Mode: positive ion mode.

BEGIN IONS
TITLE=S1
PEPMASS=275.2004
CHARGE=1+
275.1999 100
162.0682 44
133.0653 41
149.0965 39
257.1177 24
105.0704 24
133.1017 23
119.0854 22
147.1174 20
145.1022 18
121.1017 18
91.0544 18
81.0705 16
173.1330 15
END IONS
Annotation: The ion is C18H27O2+. Observed at 4.8 min.
Peak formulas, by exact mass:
  275.1999 = precursor
  173.1330 = C13H17+ (loss of C5H10O2)
  162.0682 = C10H10O2+•
  149.0965 = C10H13O+ (loss of C8H14O)
  147.1174 = C11H15+ (loss of C7H12O2)
  145.1022 = C11H13+ (loss of C7H14O2)
  133.1017 = C10H13+ (loss of C8H14O2)
  133.0653 = C9H9O+ (loss of C9H18O)
  121.1017 = C9H13+ (loss of C9H14O2)
  119.0854 = C9H11+ (loss of C9H16O2)
  105.0704 = C8H9+ (loss of C10H18O2)
  91.0544 = C7H7+ (loss of C11H20O2)
  81.0705 = C6H9+ (loss of C12H18O2)

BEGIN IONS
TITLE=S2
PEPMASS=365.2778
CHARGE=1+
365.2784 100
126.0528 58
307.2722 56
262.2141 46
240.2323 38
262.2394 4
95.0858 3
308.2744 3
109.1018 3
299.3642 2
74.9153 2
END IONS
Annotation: Lauramidopropyl betaine, CCCCCCCCCCCC(=O)NCCC[N+](C)(C)CC(=O)[O-] or a close isomer (C19H38N2O3, [M+Na]+). Class: Carboxylic acids and derivatives. Observed at 4.9 min.
Structure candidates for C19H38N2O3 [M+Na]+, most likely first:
  0.94 Lauramidopropyl betaine, CCCCCCCCCCCC(=O)NCCC[N+](C)(C)CC(=O)[O-]
  0.06 other
Peak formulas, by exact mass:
  365.2784 = precursor
  307.2722 = C17H36N2NaO+ (loss of C2H2O2)
  262.2141 = C15H29NNaO+ (loss of C4H9NO2)
  240.2323 = C15H30NO+ (loss of C4H8NNaO2)
  126.0528 = C4H9NNaO2+
  109.1018 = C8H13+
  95.0858 = C7H11+

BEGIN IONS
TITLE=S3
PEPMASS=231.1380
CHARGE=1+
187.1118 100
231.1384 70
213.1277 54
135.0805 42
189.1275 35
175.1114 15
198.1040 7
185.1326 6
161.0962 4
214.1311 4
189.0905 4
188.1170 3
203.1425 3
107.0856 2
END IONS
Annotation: The ion is C15H19O2+. Observed at 4.8 min.
Peak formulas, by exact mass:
  231.1384 = precursor
  213.1277 = C15H17O+ (loss of H2O)
  189.1275 = C13H17O+ (loss of C2H2O)
  187.1118 = C13H15O+ (loss of C2H4O)
  185.1326 = C14H17+ (loss of CH2O2)
  175.1114 = C12H15O+ (loss of C3H4O)
  161.0962 = C11H13O+ (loss of C4H6O)
  135.0805 = C9H11O+ (loss of C6H8O)

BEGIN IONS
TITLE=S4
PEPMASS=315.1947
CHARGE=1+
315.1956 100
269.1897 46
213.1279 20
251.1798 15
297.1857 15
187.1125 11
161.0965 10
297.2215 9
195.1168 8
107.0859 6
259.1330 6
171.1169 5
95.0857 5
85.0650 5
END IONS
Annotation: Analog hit: 7-hydroxy-1,4a-dimethyl-9-oxo-7-propan-2-yl-2,3,4,4b,5,6,10,10a-octahydrophenanthrene-1-carboxylic acid | CC(C)C1(O)C=C2C(=O)CC3C(C)(C(=O)O)CCCC3(C)C2CC1 | [M+H-H2O]+ | delta -2.0157 | -H2. That gives C20H27O3+. The scaffold is a hypothesis. Observed at 5.0 min.
Peak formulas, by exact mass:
  315.1956 = precursor
  297.1857 = C20H25O2+ (loss of H2O)
  269.1897 = C19H25O+ (loss of CH2O2)
  259.1330 = C16H19O3+ (loss of C4H8)
  251.1798 = C19H23+ (loss of CH2O2 + H2O)
  213.1279 = C15H17O+ (loss of C5H10O2)
  195.1168 = C15H15+ (loss of C5H12O3)
  187.1125 = C13H15O+ (loss of C7H12O2)
  171.1169 = C13H15+ (loss of C7H12O3)
  161.0965 = C11H13O+ (loss of C9H14O2)
  107.0859 = C8H11+
  95.0857 = C7H11+

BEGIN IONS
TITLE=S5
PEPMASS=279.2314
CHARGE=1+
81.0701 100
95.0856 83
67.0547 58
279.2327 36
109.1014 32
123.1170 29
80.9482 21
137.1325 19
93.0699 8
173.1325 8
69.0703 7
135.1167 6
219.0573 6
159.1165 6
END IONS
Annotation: The ion is C18H31O2+. Class: Fatty Acyls. Observed at 5.0 min.
Peak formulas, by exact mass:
  279.2327 = precursor
  137.1325 = C10H17+ (loss of C8H14O2)
  135.1167 = C10H15+ (loss of C8H16O2)
  123.1170 = C9H15+ (loss of C9H16O2)
  109.1014 = C8H13+ (loss of C10H18O2)
  95.0856 = C7H11+ (loss of C11H20O2)
  93.0699 = C7H9+ (loss of C11H22O2)
  81.0701 = C6H9+ (loss of C12H22O2)
  69.0703 = C5H9+
  67.0547 = C5H7+

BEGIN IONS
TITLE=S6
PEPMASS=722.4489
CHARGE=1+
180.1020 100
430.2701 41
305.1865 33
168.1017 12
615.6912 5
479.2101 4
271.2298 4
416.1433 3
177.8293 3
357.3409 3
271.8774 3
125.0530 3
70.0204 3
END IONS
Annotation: No confident match or formula. Observed at 5.0 min.

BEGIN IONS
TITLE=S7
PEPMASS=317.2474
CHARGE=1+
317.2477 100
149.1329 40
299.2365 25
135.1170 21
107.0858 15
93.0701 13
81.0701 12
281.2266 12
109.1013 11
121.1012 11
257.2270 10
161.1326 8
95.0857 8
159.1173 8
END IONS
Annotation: The ion is C21H33O2+. Observed at 4.9 min.
Peak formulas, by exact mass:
  317.2477 = precursor
  299.2365 = C21H31O+ (loss of H2O)
  281.2266 = C21H29+ (loss of 2 H2O)
  257.2270 = C19H29+ (loss of C2H4O2)
  161.1326 = C12H17+ (loss of C9H16O2)
  159.1173 = C12H15+ (loss of C9H18O2)
  149.1329 = C11H17+ (loss of C10H16O2)
  135.1170 = C10H15+ (loss of C11H18O2)
  121.1012 = C9H13+ (loss of C12H20O2)
  109.1013 = C8H13+
  107.0858 = C8H11+
  95.0857 = C7H11+
  93.0701 = C7H9+
  81.0701 = C6H9+

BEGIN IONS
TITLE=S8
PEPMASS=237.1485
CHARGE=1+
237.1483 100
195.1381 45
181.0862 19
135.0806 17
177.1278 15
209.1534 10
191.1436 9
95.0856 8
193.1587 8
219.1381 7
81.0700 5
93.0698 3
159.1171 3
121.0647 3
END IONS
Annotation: The ion is C14H21O3+. Observed at 4.7 min.
Peak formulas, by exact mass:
  237.1483 = precursor
  219.1381 = C14H19O2+ (loss of H2O)
  209.1534 = C13H21O2+ (loss of CO)
  195.1381 = C12H19O2+ (loss of C2H2O)
  193.1587 = C13H21O+ (loss of CO2)
  191.1436 = C13H19O+ (loss of CH2O2)
  181.0862 = C10H13O3+ (loss of C4H8)
  177.1278 = C12H17O+ (loss of C2H4O2)
  159.1171 = C12H15+ (loss of C2H6O3)
  135.0806 = C9H11O+ (loss of C5H10O2)
  121.0647 = C8H9O+ (loss of C6H12O2)
  95.0856 = C7H11+ (loss of C7H10O3)
  93.0698 = C7H9+ (loss of C7H12O3)
  81.0700 = C6H9+ (loss of C8H12O3)

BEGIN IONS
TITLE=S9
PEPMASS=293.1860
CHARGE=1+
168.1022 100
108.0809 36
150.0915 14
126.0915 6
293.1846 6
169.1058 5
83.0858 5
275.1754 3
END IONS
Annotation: The ion is C16H25N2O3+. Observed at 4.9 min.
Peak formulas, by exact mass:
  293.1846 = precursor
  168.1022 = C9H14NO2+ (loss of C7H11NO)
  150.0915 = C9H12NO+ (loss of C7H13NO2)
  126.0915 = C7H12NO+ (loss of C9H13NO2)
  108.0809 = C7H10N+ (loss of C9H15NO3)
  83.0858 = C6H11+

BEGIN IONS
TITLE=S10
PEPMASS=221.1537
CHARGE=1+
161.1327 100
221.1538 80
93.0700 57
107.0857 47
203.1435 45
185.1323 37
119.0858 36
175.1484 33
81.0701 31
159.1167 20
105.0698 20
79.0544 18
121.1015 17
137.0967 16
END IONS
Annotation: The ion is C14H21O2+. Observed at 5.0 min.
Peak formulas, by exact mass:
  221.1538 = precursor
  203.1435 = C14H19O+ (loss of H2O)
  185.1323 = C14H17+ (loss of 2 H2O)
  175.1484 = C13H19+ (loss of CH2O2)
  161.1327 = C12H17+ (loss of C2H4O2)
  159.1167 = C12H15+ (loss of C2H6O2)
  137.0967 = C9H13O+ (loss of C5H8O)
  121.1015 = C9H13+ (loss of C5H8O2)
  119.0858 = C9H11+ (loss of C5H10O2)
  107.0857 = C8H11+ (loss of C6H10O2)
  105.0698 = C8H9+ (loss of C6H12O2)
  93.0700 = C7H9+ (loss of C7H12O2)
  81.0701 = C6H9+ (loss of C8H12O2)
  79.0544 = C6H7+ (loss of C8H14O2)

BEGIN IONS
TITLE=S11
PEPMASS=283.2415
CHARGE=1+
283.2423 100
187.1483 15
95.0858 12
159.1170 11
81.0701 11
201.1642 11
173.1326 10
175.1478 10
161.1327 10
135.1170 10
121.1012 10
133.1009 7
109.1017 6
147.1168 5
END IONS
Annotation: The ion is C21H31+. Observed at 5.1 min.
Structure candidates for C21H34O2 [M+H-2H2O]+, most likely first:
  0.16 C=CC1CCC2C3C(O)CC4CC(O)CCC4(C)C3CCC12C
  0.09 C=CC1CCC2C3CCC4CC(O)CCC4(C)C3CC(O)C12C
  0.75 other
Peak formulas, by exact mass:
  283.2423 = precursor
  201.1642 = C15H21+ (loss of C6H10)
  187.1483 = C14H19+ (loss of C7H12)
  175.1478 = C13H19+ (loss of C8H12)
  173.1326 = C13H17+ (loss of C8H14)
  161.1327 = C12H17+ (loss of C9H14)
  159.1170 = C12H15+ (loss of C9H16)
  147.1168 = C11H15+ (loss of C10H16)
  135.1170 = C10H15+ (loss of C11H16)
  133.1009 = C10H13+ (loss of C11H18)
  121.1012 = C9H13+ (loss of C12H18)
  109.1017 = C8H13+ (loss of C13H18)
  95.0858 = C7H11+ (loss of C14H20)
  81.0701 = C6H9+

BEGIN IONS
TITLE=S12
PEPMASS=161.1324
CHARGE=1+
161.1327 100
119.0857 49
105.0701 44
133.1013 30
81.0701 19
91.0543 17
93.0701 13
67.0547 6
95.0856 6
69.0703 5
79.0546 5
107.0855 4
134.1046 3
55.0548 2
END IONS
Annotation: The ion is C12H17+. Observed at 5.1 min.
Peak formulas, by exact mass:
  161.1327 = precursor
  133.1013 = C10H13+ (loss of C2H4)
  119.0857 = C9H11+ (loss of C3H6)
  107.0855 = C8H11+ (loss of C4H6)
  105.0701 = C8H9+ (loss of C4H8)
  95.0856 = C7H11+ (loss of C5H6)
  93.0701 = C7H9+ (loss of C5H8)
  91.0543 = C7H7+ (loss of C5H10)
  81.0701 = C6H9+ (loss of C6H8)
  79.0546 = C6H7+ (loss of C6H10)
  69.0703 = C5H9+ (loss of C7H8)
  67.0547 = C5H7+ (loss of C7H10)
  55.0548 = C4H7+ (loss of C8H10)

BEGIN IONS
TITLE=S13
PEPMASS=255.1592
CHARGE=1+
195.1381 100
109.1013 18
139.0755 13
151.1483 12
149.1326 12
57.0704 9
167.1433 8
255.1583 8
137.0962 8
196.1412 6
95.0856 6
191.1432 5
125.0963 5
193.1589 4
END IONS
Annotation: Likely formula C14H22O4 ([M+H]+, ion C14H23O4+). Observed at 4.8 min.
Peak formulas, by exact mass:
  255.1583 = precursor
  195.1381 = C12H19O2+ (loss of C2H4O2)
  193.1589 = C13H21O+ (loss of CH2O3)
  191.1432 = C13H19O+ (loss of CH2O2 + H2O)
  167.1433 = C11H19O+ (loss of C3H4O3)
  151.1483 = C11H19+ (loss of C3H4O4)
  149.1326 = C11H17+ (loss of C3H6O4)
  139.0755 = C8H11O2+ (loss of C6H12O2)
  137.0962 = C9H13O+ (loss of C5H10O3)
  125.0963 = C8H13O+ (loss of C6H10O3)
  109.1013 = C8H13+ (loss of C6H10O4)
  95.0856 = C7H11+ (loss of C7H12O4)
  57.0704 = C4H9+ (loss of C10H14O4)

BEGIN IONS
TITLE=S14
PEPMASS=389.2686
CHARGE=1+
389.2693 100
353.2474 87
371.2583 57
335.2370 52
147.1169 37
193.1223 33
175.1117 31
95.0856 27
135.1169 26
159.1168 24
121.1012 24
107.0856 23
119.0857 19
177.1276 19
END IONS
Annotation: The ion is C24H37O4+. Class: Steroids and steroid derivatives. Observed at 5.0 min.
Structure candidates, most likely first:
  0.30 CC(CCC(=O)O)C1CCC2C3C(=O)C(O)C4CC(O)CCC4(C)C3CCC12C as [M+H-H2O]+
  0.07 9(11),(5beta)-Cholenic acid-3alpha-ol-12-one, CC(CCC(=O)O)C1CCC2C3CCC4CC(O)CCC4(C)C3=CC(=O)C12C as [M+H]+
  0.05 3beta-Hydroxy-11-oxo-5beta-chol-8-en-24-oic Acid, CC(CCC(=O)O)C1CCC2C3=C(C(=O)CC21C)C1(C)CCC(O)CC1CC3 as [M+H]+
  0.04 3,6-Diketocholanic acid, CC(CCC(=O)O)C1CCC2C3CC(=O)C4CC(=O)CCC4(C)C3CCC12C as [M+H]+
  0.54 other
Peak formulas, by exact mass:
  389.2693 = precursor
  371.2583 = C24H35O3+ (loss of H2O)
  353.2474 = C24H33O2+ (loss of 2 H2O)
  335.2370 = C24H31O+ (loss of 3 H2O)
  193.1223 = C12H17O2+ (loss of C12H20O2)
  177.1276 = C12H17O+
  175.1117 = C12H15O+
  159.1168 = C12H15+
  147.1169 = C11H15+
  135.1169 = C10H15+
  121.1012 = C9H13+
  119.0857 = C9H11+
  107.0856 = C8H11+
  95.0856 = C7H11+

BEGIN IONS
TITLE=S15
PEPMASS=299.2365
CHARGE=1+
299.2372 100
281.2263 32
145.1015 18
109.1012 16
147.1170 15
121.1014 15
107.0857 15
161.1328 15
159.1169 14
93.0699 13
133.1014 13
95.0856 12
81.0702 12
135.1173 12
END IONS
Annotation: The ion is C21H31O+. Observed at 4.9 min.
Peak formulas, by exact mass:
  299.2372 = precursor
  281.2263 = C21H29+ (loss of H2O)
  161.1328 = C12H17+ (loss of C9H14O)
  159.1169 = C12H15+ (loss of C9H16O)
  147.1170 = C11H15+ (loss of C10H16O)
  145.1015 = C11H13+ (loss of C10H18O)
  135.1173 = C10H15+ (loss of C11H16O)
  133.1014 = C10H13+ (loss of C11H18O)
  121.1014 = C9H13+ (loss of C12H18O)
  109.1012 = C8H13+ (loss of C13H18O)
  107.0857 = C8H11+ (loss of C13H20O)
  95.0856 = C7H11+
  93.0699 = C7H9+
  81.0702 = C6H9+

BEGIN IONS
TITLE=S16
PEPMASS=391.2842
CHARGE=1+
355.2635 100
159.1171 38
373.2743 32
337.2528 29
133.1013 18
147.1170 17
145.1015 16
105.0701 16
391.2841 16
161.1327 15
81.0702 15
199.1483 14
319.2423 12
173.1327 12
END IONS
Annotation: Likely formula C24H38O4 ([M+H]+, ion C24H39O4+). Class: Steroids and steroid derivatives. Observed at 4.7 min.
Structure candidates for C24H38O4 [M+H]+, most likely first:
  0.09 CC(CCC(=O)O)C1CCC2C3CC(=O)C4CC(O)CCC4(C)C3CCC12C
  0.05 3beta,7beta-Dihydroxychol-5-en-24-oic Acid, CC(CCC(=O)O)C1CCC2C3C(O)C=C4CC(O)CCC4(C)C3CCC12C
  0.86 other
Peak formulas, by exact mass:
  391.2841 = precursor
  373.2743 = C24H37O3+ (loss of H2O)
  355.2635 = C24H35O2+ (loss of 2 H2O)
  337.2528 = C24H33O+ (loss of 3 H2O)
  319.2423 = C24H31+ (loss of H8O4)
  199.1483 = C15H19+ (loss of C9H20O4)
  173.1327 = C13H17+
  161.1327 = C12H17+
  159.1171 = C12H15+
  147.1170 = C11H15+
  145.1015 = C11H13+
  133.1013 = C10H13+
  105.0701 = C8H9+
  81.0702 = C6H9+

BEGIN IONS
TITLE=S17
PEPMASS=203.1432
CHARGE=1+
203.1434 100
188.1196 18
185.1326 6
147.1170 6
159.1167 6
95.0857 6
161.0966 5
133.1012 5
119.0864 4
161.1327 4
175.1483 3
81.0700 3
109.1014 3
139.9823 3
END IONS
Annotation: The ion is C14H19O+. Observed at 5.0 min.
Peak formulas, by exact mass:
  203.1434 = precursor
  188.1196 = C13H16O+•
  185.1326 = C14H17+ (loss of H2O)
  175.1483 = C13H19+ (loss of CO)
  161.1327 = C12H17+ (loss of C2H2O)
  161.0966 = C11H13O+ (loss of C3H6)
  159.1167 = C12H15+ (loss of C2H4O)
  147.1170 = C11H15+ (loss of C3H4O)
  133.1012 = C10H13+ (loss of C4H6O)
  119.0864 = C9H11+ (loss of C5H8O)
  109.1014 = C8H13+ (loss of C6H6O)
  95.0857 = C7H11+ (loss of C7H8O)
  81.0700 = C6H9+ (loss of C8H10O)

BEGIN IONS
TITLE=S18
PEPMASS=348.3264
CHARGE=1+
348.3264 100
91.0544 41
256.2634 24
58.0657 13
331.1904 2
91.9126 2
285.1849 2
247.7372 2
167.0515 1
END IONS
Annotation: The ion is C23H42NO+. Class: Benzene and substituted derivatives. Observed at 5.0 min.
Peak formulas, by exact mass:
  348.3264 = precursor
  256.2634 = C16H34NO+ (loss of C7H8)
  91.0544 = C7H7+
  58.0657 = C3H8N+

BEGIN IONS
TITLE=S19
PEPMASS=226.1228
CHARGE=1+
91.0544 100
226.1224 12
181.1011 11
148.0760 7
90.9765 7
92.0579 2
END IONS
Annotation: The ion is C15H16NO+. Observed at 5.1 min.
Peak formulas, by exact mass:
  226.1224 = precursor
  181.1011 = C14H13+ (loss of CH3NO)
  148.0760 = C9H10NO+ (loss of C6H6)
  91.0544 = C7H7+ (loss of C8H9NO)

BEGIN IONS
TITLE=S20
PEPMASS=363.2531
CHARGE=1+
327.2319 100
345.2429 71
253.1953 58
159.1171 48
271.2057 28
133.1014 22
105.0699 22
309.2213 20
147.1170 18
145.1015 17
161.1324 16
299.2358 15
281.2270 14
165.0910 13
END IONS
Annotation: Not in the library, but it fragments like Digitoxigenin (CC12CCC(O)CC1CCC1C2CCC2(C)C(C3=CC(=O)OC3)CCC12O) offset by -12.0000 = -C. Ion C22H35O4+, neutral C22H34O4. Treat the relationship as a lead only. Observed at 4.7 min.
Peak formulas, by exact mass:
  345.2429 = C22H33O3+ (loss of H2O)
  327.2319 = C22H31O2+ (loss of 2 H2O)
  309.2213 = C22H29O+ (loss of 3 H2O)
  281.2270 = C21H29+ (loss of CH6O4)
  165.0910 = C10H13O2+ (loss of C12H22O2)
  161.1324 = C12H17+
  159.1171 = C12H15+
  147.1170 = C11H15+
  145.1015 = C11H13+
  133.1014 = C10H13+
  105.0699 = C8H9+

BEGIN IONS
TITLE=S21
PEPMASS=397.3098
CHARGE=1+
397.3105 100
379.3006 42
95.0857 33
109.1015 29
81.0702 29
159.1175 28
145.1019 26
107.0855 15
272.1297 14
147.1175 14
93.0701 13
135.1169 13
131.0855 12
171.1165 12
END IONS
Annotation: The ion is C27H41O2+. Class: Steroids and steroid derivatives. Observed at 4.7 min.
Peak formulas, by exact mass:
  397.3105 = precursor
  379.3006 = C27H39O+ (loss of H2O)
  171.1165 = C13H15+
  159.1175 = C12H15+
  147.1175 = C11H15+
  145.1019 = C11H13+
  135.1169 = C10H15+
  131.0855 = C10H11+
  109.1015 = C8H13+
  107.0855 = C8H11+
  95.0857 = C7H11+
  93.0701 = C7H9+
  81.0702 = C6H9+

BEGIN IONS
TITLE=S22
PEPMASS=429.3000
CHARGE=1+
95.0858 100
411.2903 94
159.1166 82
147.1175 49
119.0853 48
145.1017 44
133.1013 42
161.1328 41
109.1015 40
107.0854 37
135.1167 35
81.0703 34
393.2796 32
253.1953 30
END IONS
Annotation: The ion is C27H41O4+. Observed at 4.9 min.
Peak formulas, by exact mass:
  411.2903 = C27H39O3+ (loss of H2O)
  393.2796 = C27H37O2+ (loss of 2 H2O)
  253.1953 = C19H25+ (loss of C8H16O4)
  161.1328 = C12H17+
  159.1166 = C12H15+
  147.1175 = C11H15+
  145.1017 = C11H13+
  135.1167 = C10H15+
  133.1013 = C10H13+
  119.0853 = C9H11+
  109.1015 = C8H13+
  107.0854 = C8H11+
  95.0858 = C7H11+
  81.0703 = C6H9+

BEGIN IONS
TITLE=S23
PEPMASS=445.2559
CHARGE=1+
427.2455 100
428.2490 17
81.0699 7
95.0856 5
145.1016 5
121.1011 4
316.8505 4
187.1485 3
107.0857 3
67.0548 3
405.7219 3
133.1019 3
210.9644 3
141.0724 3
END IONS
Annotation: Likely formula C24H38O6 ([M+Na]+, ion C24H38NaO6+). Observed at 4.8 min.
Peak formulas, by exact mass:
  427.2455 = C24H36NaO5+ (loss of H2O)
  145.1016 = C11H13+
  95.0856 = C7H11+
  81.0699 = C6H9+

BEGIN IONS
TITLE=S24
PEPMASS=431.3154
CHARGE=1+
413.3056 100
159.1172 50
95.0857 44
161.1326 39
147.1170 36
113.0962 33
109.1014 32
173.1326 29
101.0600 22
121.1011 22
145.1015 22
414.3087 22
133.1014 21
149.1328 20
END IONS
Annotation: The ion is C27H43O4+. Class: Steroids and steroid derivatives. Observed at 4.8 min.
Peak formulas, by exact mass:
  413.3056 = C27H41O3+ (loss of H2O)
  173.1326 = C13H17+
  161.1326 = C12H17+
  159.1172 = C12H15+
  149.1328 = C11H17+
  147.1170 = C11H15+
  145.1015 = C11H13+
  133.1014 = C10H13+
  121.1011 = C9H13+
  113.0962 = C7H13O+
  109.1014 = C8H13+
  101.0600 = C5H9O2+
  95.0857 = C7H11+

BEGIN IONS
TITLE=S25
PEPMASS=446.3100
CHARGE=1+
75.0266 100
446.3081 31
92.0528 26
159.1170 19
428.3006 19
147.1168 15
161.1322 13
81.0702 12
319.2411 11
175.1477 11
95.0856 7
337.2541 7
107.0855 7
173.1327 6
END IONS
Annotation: Best ion formula, uncertain: C27H44NO2S+. Observed at 4.7 min.
Structure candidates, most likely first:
  0.17 CSCCNC(=O)CCC(C)C1CCC2C3C(O)C(O)C4CC(O)CCC4(C)C3CCC12C as [M+H-2H2O]+
  0.06 CSCCNC(=O)CCC(C)C1CCC2C3C(O)CC4CC(=O)CCC4(C)C3CCC12C as [M+H-H2O]+ (in silico)
  0.77 other
Peak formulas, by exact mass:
  446.3081 = precursor
  337.2541 = C24H33O+ (loss of C3H11NOS)
  175.1477 = C13H19+
  173.1327 = C13H17+
  161.1322 = C12H17+
  159.1170 = C12H15+
  147.1168 = C11H15+
  107.0855 = C8H11+
  95.0856 = C7H11+
  92.0528 = C3H10NS+
  81.0702 = C6H9+
  75.0266 = C3H7S+

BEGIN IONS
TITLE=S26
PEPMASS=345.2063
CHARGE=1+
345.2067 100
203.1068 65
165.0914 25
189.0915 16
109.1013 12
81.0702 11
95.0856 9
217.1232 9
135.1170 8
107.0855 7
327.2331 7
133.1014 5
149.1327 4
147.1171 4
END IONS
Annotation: The ion is C21H29O4+. Observed at 4.7 min.
Peak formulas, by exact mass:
  345.2067 = precursor
  217.1232 = C14H17O2+ (loss of C7H12O2)
  203.1068 = C13H15O2+ (loss of C8H14O2)
  189.0915 = C12H13O2+ (loss of C9H16O2)
  165.0914 = C10H13O2+ (loss of C11H16O2)
  149.1327 = C11H17+ (loss of C10H12O4)
  147.1171 = C11H15+ (loss of C10H14O4)
  135.1170 = C10H15+
  133.1014 = C10H13+
  109.1013 = C8H13+
  107.0855 = C8H11+
  95.0856 = C7H11+
  81.0702 = C6H9+

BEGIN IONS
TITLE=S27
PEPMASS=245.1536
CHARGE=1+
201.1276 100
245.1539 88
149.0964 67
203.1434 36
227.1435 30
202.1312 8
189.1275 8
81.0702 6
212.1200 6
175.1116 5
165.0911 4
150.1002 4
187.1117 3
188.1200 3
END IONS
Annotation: The ion is C16H21O2+. Class: Benzopyrans. Observed at 5.0 min.
Peak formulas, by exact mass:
  245.1539 = precursor
  227.1435 = C16H19O+ (loss of H2O)
  203.1434 = C14H19O+ (loss of C2H2O)
  201.1276 = C14H17O+ (loss of C2H4O)
  189.1275 = C13H17O+ (loss of C3H4O)
  175.1116 = C12H15O+ (loss of C4H6O)
  165.0911 = C10H13O2+ (loss of C6H8)
  149.0964 = C10H13O+ (loss of C6H8O)
  81.0702 = C6H9+ (loss of C10H12O2)

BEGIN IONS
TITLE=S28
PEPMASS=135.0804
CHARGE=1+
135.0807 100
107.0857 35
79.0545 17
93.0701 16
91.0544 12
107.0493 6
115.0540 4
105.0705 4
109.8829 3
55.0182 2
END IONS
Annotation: The ion is C9H11O+. Observed at 4.8 min.
Peak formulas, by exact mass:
  135.0807 = precursor
  107.0857 = C8H11+ (loss of CO)
  107.0493 = C7H7O+ (loss of C2H4)
  105.0705 = C8H9+ (loss of CH2O)
  93.0701 = C7H9+ (loss of C2H2O)
  91.0544 = C7H7+ (loss of C2H4O)
  79.0545 = C6H7+ (loss of C3H4O)
  55.0182 = C3H3O+ (loss of C6H8)

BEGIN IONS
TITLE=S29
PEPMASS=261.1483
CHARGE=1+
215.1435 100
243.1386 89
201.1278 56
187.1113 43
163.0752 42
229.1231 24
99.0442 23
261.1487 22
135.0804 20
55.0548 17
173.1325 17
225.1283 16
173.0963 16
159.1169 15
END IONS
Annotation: The ion is C16H21O3+. Observed at 4.8 min.
Peak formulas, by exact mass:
  261.1487 = precursor
  243.1386 = C16H19O2+ (loss of H2O)
  229.1231 = C15H17O2+ (loss of CH4O)
  225.1283 = C16H17O+ (loss of 2 H2O)
  215.1435 = C15H19O+ (loss of CH2O2)
  201.1278 = C14H17O+ (loss of C2H4O2)
  187.1113 = C13H15O+ (loss of C3H6O2)
  173.1325 = C13H17+ (loss of C3H4O3)
  173.0963 = C12H13O+ (loss of C4H8O2)
  163.0752 = C10H11O2+ (loss of C6H10O)
  159.1169 = C12H15+ (loss of C4H6O3)
  135.0804 = C9H11O+ (loss of C7H10O2)
  99.0442 = C5H7O2+ (loss of C11H14O)
  55.0548 = C4H7+

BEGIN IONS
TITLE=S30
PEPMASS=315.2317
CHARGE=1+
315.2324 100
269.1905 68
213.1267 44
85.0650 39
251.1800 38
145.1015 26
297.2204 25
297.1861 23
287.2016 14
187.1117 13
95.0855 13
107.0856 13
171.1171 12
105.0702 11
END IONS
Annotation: The ion is C21H31O2+. Observed at 5.0 min.
Structure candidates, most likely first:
  0.34 Alfaxalone, CC(=O)C1CCC2C3CCC4CC(O)CCC4(C)C3C(=O)CC12C as [M+H-H2O]+
  0.16 5beta-pregn-11-ene-3,20-dione, CC(=O)C1CCC2C3CCC4CC(=O)CCC4(C)C3C=CC12C as [M+H]+
  0.05 7alpha-hydroxypregnenolone, CC(=O)C1CCC2C3C(O)C=C4CC(O)CCC4(C)C3CCC12C as [M+H-H2O]+
  0.03 CCOC1=CC2=CCC3C4CCC(=O)C4(C)CCC3C2(C)CC1 as [M+H]+
  0.42 other
Peak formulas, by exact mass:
  315.2324 = precursor
  287.2016 = C19H27O2+ (loss of C2H4)
  269.1905 = C19H25O+ (loss of C2H6O)
  251.1800 = C19H23+ (loss of C2H8O2)
  187.1117 = C13H15O+ (loss of C8H16O)
  171.1171 = C13H15+ (loss of C8H16O2)
  145.1015 = C11H13+ (loss of C10H18O2)
  107.0856 = C8H11+
  105.0702 = C8H9+
  95.0855 = C7H11+
  85.0650 = C5H9O+

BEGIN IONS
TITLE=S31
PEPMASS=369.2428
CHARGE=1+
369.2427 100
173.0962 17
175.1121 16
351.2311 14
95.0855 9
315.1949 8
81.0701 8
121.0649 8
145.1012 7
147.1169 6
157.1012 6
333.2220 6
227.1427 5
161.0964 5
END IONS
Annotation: The ion is C24H33O3+. Class: Steroids and steroid derivatives. Observed at 4.8 min.
Peak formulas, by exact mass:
  369.2427 = precursor
  351.2311 = C24H31O2+ (loss of H2O)
  333.2220 = C24H29O+ (loss of 2 H2O)
  315.1949 = C20H27O3+ (loss of C4H6)
  227.1427 = C16H19O+ (loss of C8H14O2)
  175.1121 = C12H15O+ (loss of C12H18O2)
  173.0962 = C12H13O+ (loss of C12H20O2)
  161.0964 = C11H13O+
  157.1012 = C12H13+
  147.1169 = C11H15+
  145.1012 = C11H13+
  121.0649 = C8H9O+
  95.0855 = C7H11+
  81.0701 = C6H9+

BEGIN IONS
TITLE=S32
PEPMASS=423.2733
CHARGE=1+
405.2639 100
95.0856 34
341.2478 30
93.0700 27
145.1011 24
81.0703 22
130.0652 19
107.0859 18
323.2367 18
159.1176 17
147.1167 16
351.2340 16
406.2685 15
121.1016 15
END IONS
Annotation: Likely formula C24H38O6 ([M+H]+, ion C24H39O6+). Observed at 4.8 min.
Peak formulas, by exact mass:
  405.2639 = C24H37O5+ (loss of H2O)
  341.2478 = C23H33O2+ (loss of CH6O4)
  323.2367 = C23H31O+ (loss of CH8O5)
  159.1176 = C12H15+
  147.1167 = C11H15+
  145.1011 = C11H13+
  121.1016 = C9H13+
  107.0859 = C8H11+
  95.0856 = C7H11+
  93.0700 = C7H9+
  81.0703 = C6H9+

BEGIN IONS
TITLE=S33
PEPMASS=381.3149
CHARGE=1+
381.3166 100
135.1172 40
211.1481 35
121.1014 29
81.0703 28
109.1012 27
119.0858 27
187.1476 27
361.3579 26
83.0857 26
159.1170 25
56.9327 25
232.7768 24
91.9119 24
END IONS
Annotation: The ion is C27H41O+. Class: Steroids and steroid derivatives. Observed at 4.9 min.
Structure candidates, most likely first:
  0.25 Secalciferol, C=C1CCC(O)CC1=CC=C1CCCC2(C)C1CCC2C(C)CCC(O)C(C)(C)O as [M+H-2H2O]+
  0.09 Calcitriol, C=C1C(=CC=C2CCCC3(C)C2CCC3C(C)CCCC(C)(C)O)CC(O)CC1O as [M+H-2H2O]+
  0.06 epoxy-7alpha-hydroxycholesterol, CC(CCC1OC1(C)C)C1CCC2C3C(O)C=C4CC(O)CCC4(C)C3CCC12C as [M+H-2H2O]+
  0.06 CC(CCCC(C)(C)O)C1CCC2C3=CC=C4CC(O)CC(O)C4(C)C3CCC21C as [M+H-2H2O]+
  0.04 C=C1C(=CC=C2CCCC3(C)C2CCC3C(C)CC=CC=O)CC(C)CC1C as [M+H]+
  0.50 other
Peak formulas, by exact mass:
  381.3166 = precursor
  211.1481 = C16H19+ (loss of C11H22O)
  187.1476 = C14H19+ (loss of C13H22O)
  159.1170 = C12H15+
  135.1172 = C10H15+
  121.1014 = C9H13+
  119.0858 = C9H11+
  109.1012 = C8H13+
  83.0857 = C6H11+
  81.0703 = C6H9+

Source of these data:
Source: Rattus norvegicus
Instrument: Q Exactive
Preparation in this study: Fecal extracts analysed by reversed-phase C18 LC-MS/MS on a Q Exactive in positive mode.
Sample metadata: material: feces; setting: normal light-dark cycle; treatment: prebiotic diet
Data set: ONR Primary - Rat - fecal
